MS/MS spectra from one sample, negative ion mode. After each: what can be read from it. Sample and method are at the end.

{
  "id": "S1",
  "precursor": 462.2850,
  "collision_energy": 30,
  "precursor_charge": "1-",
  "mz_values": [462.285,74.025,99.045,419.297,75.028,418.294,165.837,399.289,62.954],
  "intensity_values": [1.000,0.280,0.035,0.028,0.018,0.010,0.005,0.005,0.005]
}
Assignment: Ion C26H40NO6-, likely [M-H]- of C26H41NO6; structure open. Retention 260 s.
Fragment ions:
74.025 C2H4NO2-
99.045 C5H7O2-
462.285 C26H40NO6- precursor
Candidates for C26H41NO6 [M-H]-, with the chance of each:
7-oxo-glycodeoxycholate, CC(CCC(=O)NCC(=O)O)C1CCC2C3C(=O)CC4CC(O)CCC4(C)C3CC(O)C12C: 38%
none of these: 62%

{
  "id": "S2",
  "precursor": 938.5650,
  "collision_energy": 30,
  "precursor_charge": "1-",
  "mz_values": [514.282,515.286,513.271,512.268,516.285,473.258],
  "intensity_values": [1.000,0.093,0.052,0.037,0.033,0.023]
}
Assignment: No confident match or formula. Retention 251 s.

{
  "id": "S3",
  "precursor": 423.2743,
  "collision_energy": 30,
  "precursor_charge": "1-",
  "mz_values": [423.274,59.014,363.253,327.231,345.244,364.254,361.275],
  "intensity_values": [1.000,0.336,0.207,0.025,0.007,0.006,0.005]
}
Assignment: Composition C24H39O6-; not identified further. Retention 255 s.
Fragment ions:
59.014 C2H3O2-
363.253 C22H35O4- (loss of C2H4O2)
423.274 C24H39O6- precursor

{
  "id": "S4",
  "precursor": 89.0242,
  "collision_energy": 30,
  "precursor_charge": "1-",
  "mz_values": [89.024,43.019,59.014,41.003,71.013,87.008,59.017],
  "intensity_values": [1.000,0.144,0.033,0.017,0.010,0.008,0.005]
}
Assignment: Composition C3H5O3-; not identified further. Retention 255 s.
Fragment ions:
41.003 C2HO- (loss of CH4O2)
43.019 C2H3O- (loss of CH2O2)
59.014 C2H3O2- (loss of CH2O)
71.013 C3H3O2- (loss of H2O)
89.024 C3H5O3- precursor

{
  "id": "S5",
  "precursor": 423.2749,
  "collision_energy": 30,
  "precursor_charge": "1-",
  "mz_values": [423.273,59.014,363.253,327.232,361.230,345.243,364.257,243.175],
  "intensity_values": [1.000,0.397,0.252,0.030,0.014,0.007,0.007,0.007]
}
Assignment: Composition C24H39O6-; not identified further. Retention 249 s.
Fragment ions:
59.014 C2H3O2-
327.232 C22H31O2- (loss of C2H8O4)
363.253 C22H35O4- (loss of C2H4O2)
423.273 C24H39O6- precursor

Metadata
Species: Mus musculus
MS platform: Thermo Orbitrap Exploris 120
Preparation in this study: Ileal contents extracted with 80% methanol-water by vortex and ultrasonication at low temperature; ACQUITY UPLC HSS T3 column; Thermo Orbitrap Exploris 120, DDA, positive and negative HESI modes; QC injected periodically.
This injection: treatment: saline control (gavage); extract: 80% methanol-water; material: ileal contents; strain: C57BL/6J; dose: 0 mg/kg; time: 8 weeks
Dataset: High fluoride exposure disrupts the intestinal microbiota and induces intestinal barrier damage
